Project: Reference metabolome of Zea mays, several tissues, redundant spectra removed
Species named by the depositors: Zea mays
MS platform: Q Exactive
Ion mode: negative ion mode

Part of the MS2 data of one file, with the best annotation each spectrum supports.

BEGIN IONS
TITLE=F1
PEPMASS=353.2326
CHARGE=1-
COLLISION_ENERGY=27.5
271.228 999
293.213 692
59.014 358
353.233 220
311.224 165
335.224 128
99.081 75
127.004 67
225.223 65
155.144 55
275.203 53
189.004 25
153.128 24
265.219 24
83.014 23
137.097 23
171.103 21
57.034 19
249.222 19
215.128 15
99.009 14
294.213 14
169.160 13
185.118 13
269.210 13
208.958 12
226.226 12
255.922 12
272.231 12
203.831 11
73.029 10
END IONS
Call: Best ion formula, uncertain: C20H33O5-.
Fragment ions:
  59.014: C2H3O2-
  99.081: C6H11O-
  127.004: C5H3O4-
  155.144: C10H19O- loss of C10H14O4
  225.223: C15H29O- loss of C5H4O4
  271.228: C16H31O3- loss of C4H2O2
  293.213: C18H29O3- loss of C2H4O2
  353.233: precursor

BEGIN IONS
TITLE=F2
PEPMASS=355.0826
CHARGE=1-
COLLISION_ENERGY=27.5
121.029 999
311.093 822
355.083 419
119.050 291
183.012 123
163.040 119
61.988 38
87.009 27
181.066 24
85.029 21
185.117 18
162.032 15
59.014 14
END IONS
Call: Likely formula C19H16O7 ([M-H]-, ion C19H15O7-).
Candidates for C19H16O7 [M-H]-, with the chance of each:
  0.28 4-[2-(4-acetylbenzoyl)oxyethoxycarbonyl]benzoic acid, CC(=O)c1ccc(C(=O)OCCOC(=O)c2ccc(C(=O)O)cc2)cc1
  0.72 none of these
Fragment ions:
  119.050: C8H7O-
  121.029: C7H5O2-
  163.040: C9H7O3- loss of C10H8O4
  311.093: C18H15O5- loss of CO2
  355.083: precursor

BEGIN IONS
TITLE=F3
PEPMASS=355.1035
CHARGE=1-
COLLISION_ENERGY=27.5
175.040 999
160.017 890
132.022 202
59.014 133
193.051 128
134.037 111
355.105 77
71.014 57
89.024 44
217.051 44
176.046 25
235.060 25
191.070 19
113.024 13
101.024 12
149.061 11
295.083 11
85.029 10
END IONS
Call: Likely formula C16H20O9 ([M-H]-, ion C16H19O9-). Class: Cinnamic acids and derivatives.
Candidates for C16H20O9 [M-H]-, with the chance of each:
  0.47 COc1cc(C=CC(=O)OC2C(O)OC(CO)C(O)C2O)ccc1O
  0.04 HY-N2723, COc1cc(C=CC(=O)OCC2OC(O)C(O)C(O)C2O)ccc1O
  0.04 Feruloyl Hexoside, COc1cc(C=CC(=O)OC2OC(CO)C(O)C(O)C2O)ccc1O
  0.45 none of these
Fragment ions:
  59.014: C2H3O2-
  71.014: C3H3O2-
  89.024: C3H5O3-
  134.037: C8H6O2-•
  175.040: C10H7O3- loss of C6H12O6
  193.051: C10H9O4- loss of C6H10O5
  217.051: C12H9O4- loss of C4H10O5
  355.105: precursor

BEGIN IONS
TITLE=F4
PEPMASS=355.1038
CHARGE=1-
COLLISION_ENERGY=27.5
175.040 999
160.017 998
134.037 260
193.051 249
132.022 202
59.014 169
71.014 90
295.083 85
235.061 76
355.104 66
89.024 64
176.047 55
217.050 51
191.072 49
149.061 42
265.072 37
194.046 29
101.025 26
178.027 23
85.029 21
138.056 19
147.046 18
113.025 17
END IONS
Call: Likely formula C16H20O9 ([M-H]-, ion C16H19O9-). Class: Cinnamic acids and derivatives.
Candidates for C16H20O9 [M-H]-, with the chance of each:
  0.47 COc1cc(C=CC(=O)OC2C(O)OC(CO)C(O)C2O)ccc1O
  0.04 HY-N2723, COc1cc(C=CC(=O)OCC2OC(O)C(O)C(O)C2O)ccc1O
  0.04 Feruloyl Hexoside, COc1cc(C=CC(=O)OC2OC(CO)C(O)C(O)C2O)ccc1O
  0.45 none of these
Fragment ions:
  59.014: C2H3O2-
  71.014: C3H3O2-
  89.024: C3H5O3-
  134.037: C8H6O2-•
  149.061: C9H9O2-
  175.040: C10H7O3- loss of C6H12O6
  191.072: C11H11O3- loss of C5H8O6
  193.051: C10H9O4- loss of C6H10O5
  217.050: C12H9O4- loss of C4H10O5
  235.061: C12H11O5- loss of C4H8O4
  295.083: C14H15O7- loss of C2H4O2
  355.104: precursor

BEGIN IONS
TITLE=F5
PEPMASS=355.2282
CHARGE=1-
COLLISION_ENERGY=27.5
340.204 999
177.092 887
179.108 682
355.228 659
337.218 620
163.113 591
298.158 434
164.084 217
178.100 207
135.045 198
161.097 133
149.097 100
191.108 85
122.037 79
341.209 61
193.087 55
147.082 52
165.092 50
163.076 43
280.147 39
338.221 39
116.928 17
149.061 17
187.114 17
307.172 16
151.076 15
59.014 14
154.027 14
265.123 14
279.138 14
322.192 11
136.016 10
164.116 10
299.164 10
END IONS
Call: Likely formula C23H32O3 ([M-H]-, ion C23H31O3-).
Fragment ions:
  135.045: C8H7O2-
  147.082: C10H11O-
  149.097: C10H13O-
  161.097: C11H13O- loss of C12H18O2
  163.076: C10H11O2- loss of C13H20O
  163.113: C11H15O- loss of C12H16O2
  164.084: C10H12O2-•
  165.092: C10H13O2- loss of C13H18O
  177.092: C11H13O2- loss of C12H18O
  178.100: C11H14O2-•
  179.108: C11H15O2- loss of C12H16O
  191.108: C12H15O2- loss of C11H16O
  193.087: C11H13O3- loss of C12H18
  298.158: C19H22O3-•
  337.218: C23H29O2- loss of H2O
  340.204: C22H28O3-•
  355.228: precursor

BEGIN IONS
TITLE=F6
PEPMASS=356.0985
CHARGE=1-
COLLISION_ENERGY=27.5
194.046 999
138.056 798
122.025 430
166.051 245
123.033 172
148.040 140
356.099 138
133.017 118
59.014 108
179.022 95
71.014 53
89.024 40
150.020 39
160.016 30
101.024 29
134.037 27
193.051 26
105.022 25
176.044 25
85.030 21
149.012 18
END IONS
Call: Likely formula C15H19NO9 ([M-H]-, ion C15H18NO9-). Class: Organooxygen compounds.
Candidates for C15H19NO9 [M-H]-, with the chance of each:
  0.26 HMBOA + O-Hex, COc1ccc2c(c1)OC(OC1OC(CO)C(O)C(O)C1O)C(=O)N2
  0.04 COc1ccc2c(c1)OC(C1OC(CO)C(O)C(O)C1O)C(=O)N2O
  0.70 none of these
Fragment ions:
  59.014: C2H3O2-
  71.014: C3H3O2-
  89.024: C3H5O3-
  122.025: C6H4NO2-
  123.033: C6H5NO2-•
  138.056: C7H8NO2-
  148.040: C8H6NO2-
  166.051: C8H8NO3- loss of C7H10O6
  194.046: C9H8NO4- loss of C6H10O5
  356.099: precursor

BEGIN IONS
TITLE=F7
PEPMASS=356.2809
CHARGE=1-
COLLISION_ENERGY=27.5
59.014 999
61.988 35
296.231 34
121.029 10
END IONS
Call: The ion is C20H38NO4-.
Fragment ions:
  59.014: C2H3O2-

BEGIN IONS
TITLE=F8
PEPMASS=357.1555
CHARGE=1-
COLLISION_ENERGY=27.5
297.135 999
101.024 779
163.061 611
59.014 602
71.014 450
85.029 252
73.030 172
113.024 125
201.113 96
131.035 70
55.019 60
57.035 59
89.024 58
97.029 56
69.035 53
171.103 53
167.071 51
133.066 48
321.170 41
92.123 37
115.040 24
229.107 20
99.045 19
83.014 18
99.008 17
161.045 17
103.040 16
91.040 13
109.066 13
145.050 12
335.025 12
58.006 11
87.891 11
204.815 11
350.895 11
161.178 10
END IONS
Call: The ion is C17H25O8-.
Fragment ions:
  55.019: C3H3O-
  57.035: C3H5O-
  59.014: C2H3O2-
  69.035: C4H5O-
  71.014: C3H3O2-
  73.030: C3H5O2-
  85.029: C4H5O2-
  89.024: C3H5O3-
  97.029: C5H5O2-
  101.024: C4H5O3-
  113.024: C5H5O3-
  131.035: C5H7O4-
  133.066: C9H9O-
  163.061: C6H11O5- loss of C11H14O3
  167.071: C9H11O3- loss of C8H14O5
  171.103: C9H15O3- loss of C8H10O5
  201.113: C10H17O4- loss of C7H8O4
  297.135: C15H21O6- loss of C2H4O2

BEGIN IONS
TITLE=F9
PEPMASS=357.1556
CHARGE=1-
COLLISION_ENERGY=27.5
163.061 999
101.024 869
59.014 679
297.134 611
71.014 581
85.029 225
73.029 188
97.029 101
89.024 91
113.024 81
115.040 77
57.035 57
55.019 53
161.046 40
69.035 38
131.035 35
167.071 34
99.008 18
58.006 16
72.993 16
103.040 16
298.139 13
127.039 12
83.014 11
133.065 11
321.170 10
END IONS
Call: The ion is C17H25O8-.
Fragment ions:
  55.019: C3H3O-
  57.035: C3H5O-
  59.014: C2H3O2-
  71.014: C3H3O2-
  73.029: C3H5O2-
  85.029: C4H5O2-
  89.024: C3H5O3-
  97.029: C5H5O2-
  101.024: C4H5O3-
  113.024: C5H5O3-
  115.040: C5H7O3-
  161.046: C6H9O5- loss of C11H16O3
  163.061: C6H11O5- loss of C11H14O3
  297.134: C15H21O6- loss of C2H4O2

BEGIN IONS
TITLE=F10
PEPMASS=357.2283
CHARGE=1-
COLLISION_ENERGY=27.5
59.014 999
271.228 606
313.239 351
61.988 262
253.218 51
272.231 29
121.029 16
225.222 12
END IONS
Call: The ion is C19H33O6-.
Fragment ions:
  59.014: C2H3O2-
  253.218: C16H29O2- loss of C3H4O4
  271.228: C16H31O3- loss of C3H2O3
  313.239: C18H33O4- loss of CO2

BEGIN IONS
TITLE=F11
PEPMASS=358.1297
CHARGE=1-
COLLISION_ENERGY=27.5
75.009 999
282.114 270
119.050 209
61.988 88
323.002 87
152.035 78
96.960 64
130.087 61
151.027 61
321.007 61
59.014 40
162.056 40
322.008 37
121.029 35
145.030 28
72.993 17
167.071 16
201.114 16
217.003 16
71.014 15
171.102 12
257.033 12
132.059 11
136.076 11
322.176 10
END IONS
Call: Best ion formula, uncertain: C19H20NO6-.
Fragment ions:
  59.014: C2H3O2-
  75.009: C2H3O3-
  119.050: C8H7O-
  130.087: C6H12NO2-
  152.035: C7H6NO3-
  162.056: C9H8NO2- loss of C10H12O4
  282.114: C17H16NO3- loss of C2H4O3

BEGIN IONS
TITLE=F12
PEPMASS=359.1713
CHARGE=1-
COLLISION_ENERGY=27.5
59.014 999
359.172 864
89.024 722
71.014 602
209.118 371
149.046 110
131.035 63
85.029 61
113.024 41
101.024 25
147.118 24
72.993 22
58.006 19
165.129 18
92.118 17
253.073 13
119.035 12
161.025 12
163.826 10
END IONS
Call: Likely formula C17H28O8 ([M-H]-, ion C17H27O8-).
Fragment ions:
  59.014: C2H3O2-
  71.014: C3H3O2-
  85.029: C4H5O2-
  89.024: C3H5O3-
  113.024: C5H5O3-
  131.035: C5H7O4-
  149.046: C5H9O5-
  209.118: C12H17O3- loss of C5H10O5
  359.172: precursor
